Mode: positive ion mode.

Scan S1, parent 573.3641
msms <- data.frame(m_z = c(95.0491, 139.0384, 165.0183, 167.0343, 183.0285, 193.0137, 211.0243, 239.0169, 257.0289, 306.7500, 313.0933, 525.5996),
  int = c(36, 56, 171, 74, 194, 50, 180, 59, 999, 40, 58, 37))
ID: No confident match or formula. Retention 8.6 min.

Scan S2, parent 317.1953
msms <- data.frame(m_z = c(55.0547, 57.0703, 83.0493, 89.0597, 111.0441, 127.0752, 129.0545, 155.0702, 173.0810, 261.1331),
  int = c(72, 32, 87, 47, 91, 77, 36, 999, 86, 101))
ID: Best ion formula, uncertain: C16H29O6+. Retention 6.5 min.
Annotated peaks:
- 261.1331 = C12H21O6+
- 173.0810 = C8H13O4+
- 155.0702 = C8H11O3+
- 127.0752 = C7H11O2+
- 111.0441 = C6H7O2+
- 89.0597 = C4H9O2+
- 83.0493 = C5H7O+
- 55.0547 = C4H7+

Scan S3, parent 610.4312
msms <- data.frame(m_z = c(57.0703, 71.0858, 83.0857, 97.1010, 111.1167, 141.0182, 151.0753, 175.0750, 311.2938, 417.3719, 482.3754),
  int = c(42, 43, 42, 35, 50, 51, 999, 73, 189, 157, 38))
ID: C34H60NO8+; most likely C34H56O8 as [M+NH4]+. No structure assigned. Class: Prenol lipids. Retention 8.9 min.
Annotated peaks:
- 417.3719 = C28H49O2+
- 311.2938 = C20H39O2+
- 175.0750 = C11H11O2+
- 151.0753 = C9H11O2+
- 141.0182 = C6H5O4+
- 111.1167 = C8H15+
- 83.0857 = C6H11+
- 71.0858 = C5H11+
- 57.0703 = C4H9+
Chance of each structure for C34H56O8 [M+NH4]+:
- Cc1c(OC2OC(C(=O)O)C(O)C(O)C2O)cc2c(c1C)OC(C)(CCCC(C)CCCC(C)CCCC(C)C)CC2 (in silico), p=18%
- Cc1cc(OC2OC(C(=O)O)C(O)C(O)C2O)c(C)c2c1OC(C)(CCCC(C)CCCC(C)CCCC(C)C)CC2 (in silico), p=3%
- none of these, p=79%

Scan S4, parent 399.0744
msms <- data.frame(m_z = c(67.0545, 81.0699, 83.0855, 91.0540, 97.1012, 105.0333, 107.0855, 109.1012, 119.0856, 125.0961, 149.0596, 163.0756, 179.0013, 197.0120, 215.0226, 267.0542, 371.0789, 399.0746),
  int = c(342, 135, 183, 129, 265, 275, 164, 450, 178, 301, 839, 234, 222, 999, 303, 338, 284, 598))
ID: Level 4: C17H18O9S | [M+H]+. Retention 5.9 min.
Annotated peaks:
- 399.0746 = C17H19O9S+ precursor
- 371.0789 = C16H19O8S+
- 267.0542 = C9H15O7S+
- 215.0226 = C5H11O7S+
- 197.0120 = C5H9O6S+
- 179.0013 = C5H7O5S+
- 163.0756 = C10H11O2+
- 149.0596 = C9H9O2+
- 125.0961 = C8H13O+
- 119.0856 = C9H11+
- 109.1012 = C8H13+
- 107.0855 = C8H11+
- 105.0333 = C7H5O+
- 97.1012 = C7H13+
- 91.0540 = C7H7+
- 83.0855 = C6H11+
- 81.0699 = C6H9+
- 67.0545 = C5H7+

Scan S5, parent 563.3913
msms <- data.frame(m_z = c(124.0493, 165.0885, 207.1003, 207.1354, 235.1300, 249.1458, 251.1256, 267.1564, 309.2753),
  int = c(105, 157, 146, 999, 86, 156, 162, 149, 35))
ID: Unassigned. Retention 8.4 min.

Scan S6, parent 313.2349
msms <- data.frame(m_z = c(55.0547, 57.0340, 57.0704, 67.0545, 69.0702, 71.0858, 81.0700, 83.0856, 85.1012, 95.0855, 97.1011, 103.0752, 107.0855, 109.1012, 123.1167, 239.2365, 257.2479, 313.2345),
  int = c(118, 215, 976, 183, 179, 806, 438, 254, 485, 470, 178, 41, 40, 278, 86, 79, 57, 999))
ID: C16H34NaO4+; most likely C16H34O4 as [M+Na]+. No structure assigned. Class: Organooxygen compounds. Another ion of the same compound would help confirm this. Retention 6.3 min.
Annotated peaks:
- 313.2345 = C16H34NaO4+ precursor
- 239.2365 = C16H31O+
- 123.1167 = C9H15+
- 109.1012 = C8H13+
- 107.0855 = C8H11+
- 103.0752 = C5H11O2+
- 97.1011 = C7H13+
- 95.0855 = C7H11+
- 85.1012 = C6H13+
- 83.0856 = C6H11+
- 81.0700 = C6H9+
- 71.0858 = C5H11+
- 69.0702 = C5H9+
- 67.0545 = C5H7+
- 57.0704 = C4H9+
- 57.0340 = C3H5O+
- 55.0547 = C4H7+

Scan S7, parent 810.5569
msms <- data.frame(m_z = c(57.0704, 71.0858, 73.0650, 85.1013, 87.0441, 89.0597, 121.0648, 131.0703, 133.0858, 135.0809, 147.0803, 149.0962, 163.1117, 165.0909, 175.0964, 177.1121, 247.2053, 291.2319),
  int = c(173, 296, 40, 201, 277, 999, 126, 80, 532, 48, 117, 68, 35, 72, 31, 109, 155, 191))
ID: C41H80NO14+; most likely C41H76O14 as [M+NH4]+. No structure assigned. Class: Phenol ethers. Retention 6.8 min.
Annotated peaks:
- 291.2319 = C19H31O2+
- 247.2053 = C17H27O+
- 177.1121 = C8H17O4+
- 165.0909 = C10H13O2+
- 149.0962 = C10H13O+
- 147.0803 = C10H11O+
- 135.0809 = C9H11O+
- 133.0858 = C6H13O3+
- 131.0703 = C6H11O3+
- 121.0648 = C8H9O+
- 89.0597 = C4H9O2+
- 87.0441 = C4H7O2+
- 85.1013 = C6H13+
- 73.0650 = C4H9O+
- 71.0858 = C5H11+
- 57.0704 = C4H9+
Chance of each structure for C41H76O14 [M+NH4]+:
- CCCCCCCCCc1ccc(OCCOCCOCCOCCOCCOCCOCCOCCOCCOCCOCCOCCOCCO)cc1, p=46%
- CCCCCCC(C)(C)c1ccc(OCCOCCOCCOCCOCCOCCOCCOCCOCCOCCOCCOCCOCCO)cc1, p=7%
- CCC(C)CCC(CC)c1ccc(OCCOCCOCCOCCOCCOCCOCCOCCOCCOCCOCCOCCOCCO)cc1, p=5%
- CCCCCC(C)(CC)c1ccc(OCCOCCOCCOCCOCCOCCOCCOCCOCCOCCOCCOCCOCCO)cc1, p=4%
- none of these, p=38%

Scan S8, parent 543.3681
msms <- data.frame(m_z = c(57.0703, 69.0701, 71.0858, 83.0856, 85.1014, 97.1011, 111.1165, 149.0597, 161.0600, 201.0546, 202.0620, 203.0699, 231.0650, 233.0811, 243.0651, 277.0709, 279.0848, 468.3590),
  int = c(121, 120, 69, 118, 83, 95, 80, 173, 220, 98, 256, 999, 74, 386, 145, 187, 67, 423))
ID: Best ion formula, uncertain: C33H51O6+. Another ion of the same compound would help confirm this. Retention 8.7 min.
Annotated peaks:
- 468.3590 = C31H48O3+•
- 277.0709 = C14H13O6+
- 243.0651 = C14H11O4+
- 233.0811 = C13H13O4+
- 231.0650 = C13H11O4+
- 203.0699 = C12H11O3+
- 202.0620 = C12H10O3+•
- 201.0546 = C12H9O3+
- 161.0600 = C10H9O2+
- 149.0597 = C9H9O2+
- 111.1165 = C8H15+
- 97.1011 = C7H13+
- 85.1014 = C6H13+
- 83.0856 = C6H11+
- 71.0858 = C5H11+
- 69.0701 = C5H9+
- 57.0703 = C4H9+

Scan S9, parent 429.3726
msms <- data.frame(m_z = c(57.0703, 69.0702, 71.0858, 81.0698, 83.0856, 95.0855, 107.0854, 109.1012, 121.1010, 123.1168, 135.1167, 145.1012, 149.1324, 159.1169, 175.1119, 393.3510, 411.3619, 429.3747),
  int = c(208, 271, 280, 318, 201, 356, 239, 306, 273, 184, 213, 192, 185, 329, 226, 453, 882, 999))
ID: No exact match. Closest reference: 7alpha-Hydroxycholesterol, CC(C)CCCC(C)C1CCC2C3C(O)C=C4CC(O)CCC4(C)C3CCC12C ([M+H-H2O]+ 385.3465), shifted by +44.0262 (+C2H4O). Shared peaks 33, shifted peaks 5. That gives C29H49O2+. The link is tentative. Retention 8.2 min.
Annotated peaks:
- 429.3747 = C29H49O2+ precursor
- 411.3619 = C29H47O+
- 175.1119 = C12H15O+
- 159.1169 = C12H15+
- 149.1324 = C11H17+
- 145.1012 = C11H13+
- 135.1167 = C10H15+
- 123.1168 = C9H15+
- 121.1010 = C9H13+
- 109.1012 = C8H13+
- 107.0854 = C8H11+
- 95.0855 = C7H11+
- 83.0856 = C6H11+
- 81.0698 = C6H9+
- 71.0858 = C5H11+
- 69.0702 = C5H9+
- 57.0703 = C4H9+

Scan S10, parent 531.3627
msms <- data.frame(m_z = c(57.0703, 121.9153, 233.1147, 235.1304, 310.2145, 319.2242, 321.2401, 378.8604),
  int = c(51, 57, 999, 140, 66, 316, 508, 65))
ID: No confident match or formula. Retention 7.7 min.

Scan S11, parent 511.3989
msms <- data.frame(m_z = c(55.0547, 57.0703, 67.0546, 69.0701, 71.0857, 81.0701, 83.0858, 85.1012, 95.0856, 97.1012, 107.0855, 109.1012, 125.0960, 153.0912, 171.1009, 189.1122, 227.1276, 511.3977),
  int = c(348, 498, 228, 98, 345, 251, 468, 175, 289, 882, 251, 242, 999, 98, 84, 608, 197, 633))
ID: Best ion formula, uncertain: C30H55O6+. Class: Glycerolipids. Retention 9.0 min.
Annotated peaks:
- 511.3977 = C30H55O6+ precursor
- 227.1276 = C12H19O4+
- 189.1122 = C9H17O4+
- 171.1009 = C9H15O3+
- 153.0912 = C9H13O2+
- 125.0960 = C8H13O+
- 109.1012 = C8H13+
- 107.0855 = C8H11+
- 97.1012 = C7H13+
- 95.0856 = C7H11+
- 85.1012 = C6H13+
- 83.0858 = C6H11+
- 81.0701 = C6H9+
- 71.0857 = C5H11+
- 69.0701 = C5H9+
- 67.0546 = C5H7+
- 57.0703 = C4H9+
- 55.0547 = C4H7+

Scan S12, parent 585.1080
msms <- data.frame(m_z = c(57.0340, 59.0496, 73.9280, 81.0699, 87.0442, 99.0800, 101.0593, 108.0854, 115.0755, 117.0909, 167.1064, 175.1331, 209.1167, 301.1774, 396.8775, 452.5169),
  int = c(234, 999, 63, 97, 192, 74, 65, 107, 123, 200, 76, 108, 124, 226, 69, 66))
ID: Formula C24H24O17 ([M+H]+), rings plus double bonds: 13. No structure assigned. Retention 9.9 min.
Annotated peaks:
- 209.1167 = C12H17O3+
- 167.1064 = C10H15O2+
- 117.0909 = C6H13O2+
- 115.0755 = C6H11O2+
- 101.0593 = C5H9O2+
- 99.0800 = C6H11O+
- 87.0442 = C4H7O2+
- 81.0699 = C6H9+
- 59.0496 = C3H7O+
- 57.0340 = C3H5O+

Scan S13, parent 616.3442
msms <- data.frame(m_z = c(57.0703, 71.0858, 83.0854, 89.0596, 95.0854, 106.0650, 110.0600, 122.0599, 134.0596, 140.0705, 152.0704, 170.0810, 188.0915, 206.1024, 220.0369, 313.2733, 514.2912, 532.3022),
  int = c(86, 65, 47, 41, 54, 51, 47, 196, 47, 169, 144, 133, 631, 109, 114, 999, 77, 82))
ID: C27H55NO12P+; most likely C27H54NO12P as [M+H]+. No structure assigned. Class: Glycerophospholipids. Retention 6.1 min.
Annotated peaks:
- 532.3022 = C26H47NO8P+
- 514.2912 = C26H45NO7P+
- 313.2733 = C19H37O3+
- 220.0369 = C7H11NO5P+
- 206.1024 = C8H16NO5+
- 188.0915 = C8H14NO4+
- 170.0810 = C8H12NO3+
- 152.0704 = C8H10NO2+
- 140.0705 = C7H10NO2+
- 134.0596 = C8H8NO+
- 122.0599 = C7H8NO+
- 110.0600 = C6H8NO+
- 106.0650 = C7H8N+
- 95.0854 = C7H11+
- 89.0596 = C4H9O2+
- 83.0854 = C6H11+
- 71.0858 = C5H11+
- 57.0703 = C4H9+
Chance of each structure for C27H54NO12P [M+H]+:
- CCCCCCCCCCCCCCCC(=O)OCC(O)COP(=O)(O)OCCNCC1(O)OCC(O)C(O)C1O, p=24%
- CCCCCCCCCCCCCCCC(=O)OC(CO)COP(=O)(O)OCCNCC1(O)OCC(O)C(O)C1O, p=9%
- none of these, p=67%

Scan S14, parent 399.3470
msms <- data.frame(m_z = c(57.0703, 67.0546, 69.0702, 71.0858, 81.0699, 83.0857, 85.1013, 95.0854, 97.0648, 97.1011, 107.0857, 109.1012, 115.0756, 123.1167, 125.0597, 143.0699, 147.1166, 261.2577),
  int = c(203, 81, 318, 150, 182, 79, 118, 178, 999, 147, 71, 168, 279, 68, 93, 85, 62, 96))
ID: C24H47O4+; most likely C24H46O4 as [M+H]+. No structure assigned. Retention 8.5 min.
Annotated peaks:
- 147.1166 = C11H15+
- 143.0699 = C7H11O3+
- 125.0597 = C7H9O2+
- 123.1167 = C9H15+
- 115.0756 = C6H11O2+
- 109.1012 = C8H13+
- 107.0857 = C8H11+
- 97.1011 = C7H13+
- 97.0648 = C6H9O+
- 95.0854 = C7H11+
- 85.1013 = C6H13+
- 83.0857 = C6H11+
- 81.0699 = C6H9+
- 71.0858 = C5H11+
- 69.0702 = C5H9+
- 67.0546 = C5H7+
- 57.0703 = C4H9+

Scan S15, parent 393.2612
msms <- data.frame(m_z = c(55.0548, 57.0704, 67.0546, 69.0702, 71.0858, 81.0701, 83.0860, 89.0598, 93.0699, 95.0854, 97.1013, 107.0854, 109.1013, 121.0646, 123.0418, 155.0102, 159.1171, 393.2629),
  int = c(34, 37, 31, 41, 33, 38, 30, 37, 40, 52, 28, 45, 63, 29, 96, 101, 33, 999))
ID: Composition C21H38NaO5+; not identified further. Another ion of the same compound would help confirm this. Retention 6.0 min.
Annotated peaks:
- 393.2629 = C21H38NaO5+ precursor
- 159.1171 = C12H15+
- 123.0418 = C5H8NaO2+
- 121.0646 = C8H9O+
- 109.1013 = C8H13+
- 107.0854 = C8H11+
- 97.1013 = C7H13+
- 95.0854 = C7H11+
- 93.0699 = C7H9+
- 83.0860 = C6H11+
- 81.0701 = C6H9+
- 71.0858 = C5H11+
- 69.0702 = C5H9+
- 67.0546 = C5H7+
- 57.0704 = C4H9+
- 55.0548 = C4H7+

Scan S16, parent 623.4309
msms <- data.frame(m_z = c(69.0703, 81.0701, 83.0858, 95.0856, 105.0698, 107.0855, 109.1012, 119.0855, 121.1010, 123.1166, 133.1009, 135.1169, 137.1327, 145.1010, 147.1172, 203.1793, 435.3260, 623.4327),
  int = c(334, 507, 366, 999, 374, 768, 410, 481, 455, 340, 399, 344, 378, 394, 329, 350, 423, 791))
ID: Composition C39H59O6+; not identified further. Retention 7.3 min.
Annotated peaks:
- 623.4327 = C39H59O6+ precursor
- 435.3260 = C30H43O2+
- 203.1793 = C15H23+
- 147.1172 = C11H15+
- 145.1010 = C11H13+
- 137.1327 = C10H17+
- 135.1169 = C10H15+
- 133.1009 = C10H13+
- 123.1166 = C9H15+
- 121.1010 = C9H13+
- 119.0855 = C9H11+
- 109.1012 = C8H13+
- 107.0855 = C8H11+
- 105.0698 = C8H9+
- 95.0856 = C7H11+
- 83.0858 = C6H11+
- 81.0701 = C6H9+
- 69.0703 = C5H9+

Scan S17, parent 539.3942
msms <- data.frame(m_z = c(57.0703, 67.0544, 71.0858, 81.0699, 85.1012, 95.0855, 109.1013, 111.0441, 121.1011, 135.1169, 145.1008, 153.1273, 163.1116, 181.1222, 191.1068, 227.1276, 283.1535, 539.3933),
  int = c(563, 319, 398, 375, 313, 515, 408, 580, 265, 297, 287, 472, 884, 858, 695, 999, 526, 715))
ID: Composition C31H55O7+; not identified further. Retention 8.5 min.
Annotated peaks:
- 539.3933 = C31H55O7+ precursor
- 283.1535 = C15H23O5+
- 227.1276 = C12H19O4+
- 191.1068 = C12H15O2+
- 181.1222 = C11H17O2+
- 163.1116 = C11H15O+
- 153.1273 = C10H17O+
- 145.1008 = C11H13+
- 135.1169 = C10H15+
- 121.1011 = C9H13+
- 111.0441 = C6H7O2+
- 109.1013 = C8H13+
- 95.0855 = C7H11+
- 85.1012 = C6H13+
- 81.0699 = C6H9+
- 71.0858 = C5H11+
- 67.0544 = C5H7+
- 57.0703 = C4H9+

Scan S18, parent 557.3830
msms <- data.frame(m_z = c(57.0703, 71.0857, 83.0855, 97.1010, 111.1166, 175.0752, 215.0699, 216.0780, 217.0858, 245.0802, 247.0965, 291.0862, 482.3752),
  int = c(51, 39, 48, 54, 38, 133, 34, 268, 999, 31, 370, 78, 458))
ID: Best ion formula, uncertain: C34H53O6+. Retention 8.9 min.
Annotated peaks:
- 482.3752 = C32H50O3+•
- 291.0862 = C15H15O6+
- 247.0965 = C14H15O4+
- 217.0858 = C13H13O3+
- 216.0780 = C13H12O3+•
- 175.0752 = C11H11O2+
- 97.1010 = C7H13+
- 83.0855 = C6H11+
- 57.0703 = C4H9+

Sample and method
Source given for the study: environmental samples
Instrument: Q Exactive
Study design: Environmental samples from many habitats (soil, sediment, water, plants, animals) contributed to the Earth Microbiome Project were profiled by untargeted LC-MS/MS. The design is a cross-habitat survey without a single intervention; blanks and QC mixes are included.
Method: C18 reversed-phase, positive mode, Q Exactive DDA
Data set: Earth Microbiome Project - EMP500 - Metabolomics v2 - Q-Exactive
